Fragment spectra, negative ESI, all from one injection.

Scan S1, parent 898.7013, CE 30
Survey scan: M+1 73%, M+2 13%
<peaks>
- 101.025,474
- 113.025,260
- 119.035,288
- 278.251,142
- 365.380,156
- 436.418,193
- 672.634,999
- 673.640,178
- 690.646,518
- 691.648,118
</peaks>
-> Ion formula C51H96NO11-; adduct and structure open. Likely class: Sphingolipids. RT 388 s.
Assigned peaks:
- m/z 690.646 C44H84NO4-
- m/z 672.634 C44H82NO3-
- m/z 436.418 C28H54NO2-
- m/z 365.380 C25H49O-
- m/z 119.035 C4H7O4-
- m/z 113.025 C5H5O3-
- m/z 101.025 C4H5O3-

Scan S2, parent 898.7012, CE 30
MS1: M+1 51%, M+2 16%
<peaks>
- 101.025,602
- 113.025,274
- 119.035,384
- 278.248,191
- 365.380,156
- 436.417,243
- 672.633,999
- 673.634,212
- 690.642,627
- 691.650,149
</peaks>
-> Ion formula C51H96NO11-; adduct and structure open. Likely class: Sphingolipids. RT 392 s.
Assigned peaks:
- m/z 690.642 C44H84NO4-
- m/z 672.633 C44H82NO3-
- m/z 436.417 C28H54NO2-
- m/z 365.380 C25H49O-
- m/z 278.248 C18H32NO-
- m/z 119.035 C4H7O4-
- m/z 113.025 C5H5O3-
- m/z 101.025 C4H5O3-

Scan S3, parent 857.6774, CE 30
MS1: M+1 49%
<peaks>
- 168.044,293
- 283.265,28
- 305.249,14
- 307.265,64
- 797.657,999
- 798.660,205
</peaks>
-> SM 42:2;O2, C47H93N2O6P, [M+HCOO]-; sphingomyelin by its class-specific fragments. RT 386 s.
Assigned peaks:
- m/z 797.657 C46H90N2O6P- loss of C2H4O2
- m/z 307.265 C20H35O2-
- m/z 168.044 C4H11NO4P-

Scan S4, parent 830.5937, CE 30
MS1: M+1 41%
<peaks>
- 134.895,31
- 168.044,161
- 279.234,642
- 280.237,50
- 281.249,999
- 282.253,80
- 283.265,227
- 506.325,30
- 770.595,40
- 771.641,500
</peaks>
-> Likely formula C44H84NO8P ([M+HCOO]-, ion C45H85NO10P-). Likely class: Glycerophospholipids. RT 384 s.
Assigned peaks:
- m/z 283.265 C18H35O2-
- m/z 281.249 C18H33O2-
- m/z 279.234 C18H31O2-
- m/z 168.044 C4H11NO4P-

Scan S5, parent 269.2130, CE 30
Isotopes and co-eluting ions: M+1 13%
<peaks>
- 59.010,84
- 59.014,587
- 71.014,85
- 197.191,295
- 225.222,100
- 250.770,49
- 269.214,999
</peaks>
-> Tentative composition C16H29O3-. RT 391 s.
Assigned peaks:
- m/z 269.214 C16H29O3- precursor
- m/z 225.222 C15H29O- loss of CO2
- m/z 197.191 C13H25O- loss of C3H4O2
- m/z 71.014 C3H3O2-
- m/z 59.014 C2H3O2-

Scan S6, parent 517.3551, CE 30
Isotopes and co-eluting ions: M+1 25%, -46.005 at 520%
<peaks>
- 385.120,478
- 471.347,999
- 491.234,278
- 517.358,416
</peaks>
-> Ion formula C31H49O6-; adduct and structure open. RT 389 s.
Assigned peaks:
- m/z 517.358 C31H49O6- precursor
- m/z 471.347 C30H47O4- loss of CH2O2

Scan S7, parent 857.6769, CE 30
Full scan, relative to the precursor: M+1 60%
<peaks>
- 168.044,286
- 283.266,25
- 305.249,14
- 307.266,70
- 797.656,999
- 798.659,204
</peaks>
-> Fragments are those of a sphingomyelin. Mass fits SM 42:2;O2, C47H93N2O6P, as [M+HCOO]-. Sum composition; the individual chains are not resolved. RT 391 s.
Assigned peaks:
- m/z 797.656 C46H90N2O6P- loss of C2H4O2
- m/z 307.266 C20H35O2-
- m/z 168.044 C4H11NO4P-

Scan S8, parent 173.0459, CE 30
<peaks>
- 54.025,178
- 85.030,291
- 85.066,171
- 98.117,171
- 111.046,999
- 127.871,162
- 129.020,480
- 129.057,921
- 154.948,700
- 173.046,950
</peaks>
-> Likely formula C7H10O5 ([M-H]-, ion C7H9O5-). RT 384 s.
Assigned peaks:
- m/z 173.046 C7H9O5- precursor
- m/z 129.057 C6H9O3- loss of CO2
- m/z 129.020 C5H5O4- loss of C2H4O
- m/z 111.046 C6H7O2- loss of CH2O3
- m/z 85.066 C5H9O- loss of C2O4
- m/z 85.030 C4H5O2- loss of C3H4O3
Possible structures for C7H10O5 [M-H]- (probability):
- 2-Oxoheptanedioic acid, O=C(O)CCCCC(=O)C(=O)O 30%
- C=C(C(=O)O)C(O)CCC(=O)O (in silico) 5%
- 2-(2-oxoethyl)pentanedioic acid, O=CCC(CCC(=O)O)C(=O)O 4%
- O=C(O)CCC1OC(=O)CC1O (in silico) 3%
- none of these 58%

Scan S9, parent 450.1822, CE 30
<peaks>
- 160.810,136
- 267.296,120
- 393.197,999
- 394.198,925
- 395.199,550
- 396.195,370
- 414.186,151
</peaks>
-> No confident match or formula. RT 395 s.

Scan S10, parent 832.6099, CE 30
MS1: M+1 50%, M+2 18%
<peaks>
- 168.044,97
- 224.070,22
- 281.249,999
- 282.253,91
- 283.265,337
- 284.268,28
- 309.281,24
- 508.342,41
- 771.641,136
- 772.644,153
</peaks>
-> Lipid PC 36:1 (C44H86NO8P, [M+HCOO]-); chains and positions are not fixed. RT 387 s.
Assigned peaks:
- m/z 508.342 C25H51NO7P-
- m/z 283.265 C18H35O2-
- m/z 281.249 C18H33O2-
- m/z 168.044 C4H11NO4P-

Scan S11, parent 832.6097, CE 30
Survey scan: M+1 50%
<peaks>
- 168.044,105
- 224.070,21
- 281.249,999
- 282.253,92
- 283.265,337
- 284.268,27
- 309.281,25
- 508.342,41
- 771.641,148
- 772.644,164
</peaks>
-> Lipid PC 36:1 (C44H86NO8P, [M+HCOO]-); chains and positions are not fixed. RT 382 s.
Assigned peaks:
- m/z 508.342 C25H51NO7P-
- m/z 283.265 C18H35O2-
- m/z 281.249 C18H33O2-
- m/z 168.044 C4H11NO4P-

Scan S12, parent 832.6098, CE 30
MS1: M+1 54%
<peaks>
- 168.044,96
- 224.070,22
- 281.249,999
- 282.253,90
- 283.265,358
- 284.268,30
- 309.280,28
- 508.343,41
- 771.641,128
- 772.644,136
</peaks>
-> Lipid PC 36:1 (C44H86NO8P, [M+HCOO]-); chains and positions are not fixed. RT 391 s.
Assigned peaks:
- m/z 508.343 C25H51NO7P-
- m/z 283.265 C18H35O2-
- m/z 281.249 C18H33O2-
- m/z 168.044 C4H11NO4P-

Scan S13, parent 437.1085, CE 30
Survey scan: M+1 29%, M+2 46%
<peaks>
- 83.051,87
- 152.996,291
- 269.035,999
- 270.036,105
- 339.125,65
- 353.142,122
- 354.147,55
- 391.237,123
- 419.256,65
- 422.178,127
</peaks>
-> Unknown. RT 384 s.

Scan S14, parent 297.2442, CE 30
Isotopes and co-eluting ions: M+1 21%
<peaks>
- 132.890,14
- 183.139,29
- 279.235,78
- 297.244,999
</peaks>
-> Likely formula C18H34O3 ([M-H]-, ion C18H33O3-). Likely class: Fatty Acyls. RT 382 s.
Assigned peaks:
- m/z 297.244 C18H33O3- precursor
- m/z 279.235 C18H31O2- loss of H2O
- m/z 183.139 C11H19O2-

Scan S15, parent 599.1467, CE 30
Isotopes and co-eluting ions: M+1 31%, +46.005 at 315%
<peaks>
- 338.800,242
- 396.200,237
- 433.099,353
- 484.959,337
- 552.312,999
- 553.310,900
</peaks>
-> No annotation. RT 384 s.

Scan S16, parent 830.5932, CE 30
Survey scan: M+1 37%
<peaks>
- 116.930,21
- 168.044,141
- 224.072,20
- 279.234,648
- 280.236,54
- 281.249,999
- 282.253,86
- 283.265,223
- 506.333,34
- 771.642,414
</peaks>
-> Likely formula C44H84NO8P ([M+HCOO]-, ion C45H85NO10P-). Likely class: Glycerophospholipids. RT 389 s.
Assigned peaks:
- m/z 283.265 C18H35O2-
- m/z 281.249 C18H33O2-
- m/z 279.234 C18H31O2-
- m/z 168.044 C4H11NO4P-

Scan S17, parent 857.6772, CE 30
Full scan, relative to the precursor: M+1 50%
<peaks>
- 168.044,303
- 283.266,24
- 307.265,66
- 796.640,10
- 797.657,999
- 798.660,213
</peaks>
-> Lipid: SM 42:2;O2 (C47H93N2O6P, [M+HCOO]-). RT 382 s.
Assigned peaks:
- m/z 797.657 C46H90N2O6P- loss of C2H4O2
- m/z 307.265 C20H35O2-
- m/z 168.044 C4H11NO4P-

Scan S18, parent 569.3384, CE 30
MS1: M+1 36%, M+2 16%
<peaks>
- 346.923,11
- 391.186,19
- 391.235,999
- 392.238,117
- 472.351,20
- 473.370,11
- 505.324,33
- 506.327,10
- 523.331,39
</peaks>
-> Not annotated. RT 388 s.

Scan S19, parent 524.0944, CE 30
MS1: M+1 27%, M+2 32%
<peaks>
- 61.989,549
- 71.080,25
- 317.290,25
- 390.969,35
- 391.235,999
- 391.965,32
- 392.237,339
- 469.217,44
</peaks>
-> Unassigned. RT 385 s.

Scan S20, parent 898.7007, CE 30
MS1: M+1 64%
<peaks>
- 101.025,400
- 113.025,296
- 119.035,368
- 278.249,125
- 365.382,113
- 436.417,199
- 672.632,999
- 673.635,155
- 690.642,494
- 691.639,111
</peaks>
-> Ion formula C51H96NO11-; adduct and structure open. Likely class: Sphingolipids. RT 384 s.
Assigned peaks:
- m/z 691.639 C48H83O2-
- m/z 690.642 C44H84NO4-
- m/z 672.632 C44H82NO3-
- m/z 436.417 C28H54NO2-
- m/z 278.249 C18H32NO-
- m/z 119.035 C4H7O4-
- m/z 113.025 C5H5O3-
- m/z 101.025 C4H5O3-

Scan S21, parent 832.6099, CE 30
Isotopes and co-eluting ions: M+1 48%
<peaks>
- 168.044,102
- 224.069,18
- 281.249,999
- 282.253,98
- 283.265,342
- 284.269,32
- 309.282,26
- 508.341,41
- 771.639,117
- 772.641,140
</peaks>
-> Lipid PC 36:1 (C44H86NO8P, [M+HCOO]-); chains and positions are not fixed. RT 395 s.
Assigned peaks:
- m/z 508.341 C25H51NO7P-
- m/z 283.265 C18H35O2-
- m/z 281.249 C18H33O2-
- m/z 168.044 C4H11NO4P-

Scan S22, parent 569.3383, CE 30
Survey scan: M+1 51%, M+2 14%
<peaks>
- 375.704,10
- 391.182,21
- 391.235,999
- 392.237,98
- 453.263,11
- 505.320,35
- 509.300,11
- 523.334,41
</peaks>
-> Not annotated. RT 384 s.

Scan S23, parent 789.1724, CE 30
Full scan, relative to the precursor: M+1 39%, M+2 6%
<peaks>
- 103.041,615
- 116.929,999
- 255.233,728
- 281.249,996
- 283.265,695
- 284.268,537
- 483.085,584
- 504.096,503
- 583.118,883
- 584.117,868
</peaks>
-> Not annotated. RT 381 s.

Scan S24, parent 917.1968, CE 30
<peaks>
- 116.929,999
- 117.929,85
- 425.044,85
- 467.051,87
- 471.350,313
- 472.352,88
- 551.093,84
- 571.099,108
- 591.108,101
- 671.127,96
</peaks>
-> Unassigned. RT 389 s.

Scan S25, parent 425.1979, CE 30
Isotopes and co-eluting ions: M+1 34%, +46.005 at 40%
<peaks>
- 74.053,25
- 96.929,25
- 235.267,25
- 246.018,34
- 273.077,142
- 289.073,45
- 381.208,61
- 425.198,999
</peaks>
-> Tentative composition C25H29O6-. RT 386 s.
Assigned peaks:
- m/z 425.198 C25H29O6- precursor
- m/z 381.208 C24H29O4- loss of CO2
- m/z 289.073 C15H13O6-
- m/z 273.077 C15H13O5-

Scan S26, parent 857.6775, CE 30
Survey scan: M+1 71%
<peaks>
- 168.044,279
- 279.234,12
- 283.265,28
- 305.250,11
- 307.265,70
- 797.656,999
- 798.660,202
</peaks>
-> Lipid: SM 42:2;O2 (C47H93N2O6P, [M+HCOO]-). RT 395 s.
Assigned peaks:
- m/z 797.656 C46H90N2O6P- loss of C2H4O2
- m/z 307.265 C20H35O2-
- m/z 168.044 C4H11NO4P-

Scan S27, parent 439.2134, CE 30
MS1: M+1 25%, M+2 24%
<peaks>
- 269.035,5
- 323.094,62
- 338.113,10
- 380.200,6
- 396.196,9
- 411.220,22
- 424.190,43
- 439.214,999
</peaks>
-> Likely formula C26H32O6 ([M-H]-, ion C26H31O6-). RT 393 s.
Assigned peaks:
- m/z 439.214 C26H31O6- precursor
- m/z 424.190 C25H28O6-•
- m/z 411.220 C25H31O5- loss of CO
- m/z 396.196 C24H28O5-•
- m/z 323.094 C19H15O5-

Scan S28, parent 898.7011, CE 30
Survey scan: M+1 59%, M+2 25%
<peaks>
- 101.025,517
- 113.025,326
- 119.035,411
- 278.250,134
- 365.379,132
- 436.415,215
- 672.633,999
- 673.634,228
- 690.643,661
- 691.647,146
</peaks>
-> Ion formula C51H96NO11-; adduct and structure open. Likely class: Sphingolipids. RT 396 s.
Assigned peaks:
- m/z 690.643 C44H84NO4-
- m/z 672.633 C44H82NO3-
- m/z 365.379 C25H49O-
- m/z 278.250 C18H32NO-
- m/z 119.035 C4H7O4-
- m/z 113.025 C5H5O3-
- m/z 101.025 C4H5O3-

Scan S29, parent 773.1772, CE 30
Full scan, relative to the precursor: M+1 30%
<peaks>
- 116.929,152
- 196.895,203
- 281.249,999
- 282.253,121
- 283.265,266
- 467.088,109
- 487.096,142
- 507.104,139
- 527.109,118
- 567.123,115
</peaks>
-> No annotation. RT 391 s.

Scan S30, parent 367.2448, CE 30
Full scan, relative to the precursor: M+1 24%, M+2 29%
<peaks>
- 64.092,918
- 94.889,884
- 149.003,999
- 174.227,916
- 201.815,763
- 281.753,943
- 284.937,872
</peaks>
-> Unassigned. RT 394 s.

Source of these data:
Organism: Chryseobacterium timonianum
Mass spectrometer: Thermo Orbitrap Exploris 120
Preparation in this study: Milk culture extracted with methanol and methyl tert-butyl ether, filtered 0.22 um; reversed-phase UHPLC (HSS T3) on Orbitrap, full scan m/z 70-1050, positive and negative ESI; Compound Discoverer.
Material: sterilized milk culture
Method: negative ion mode
Treatment: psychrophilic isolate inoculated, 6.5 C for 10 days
Strain: isolate C5
Group: psychrophile
Study: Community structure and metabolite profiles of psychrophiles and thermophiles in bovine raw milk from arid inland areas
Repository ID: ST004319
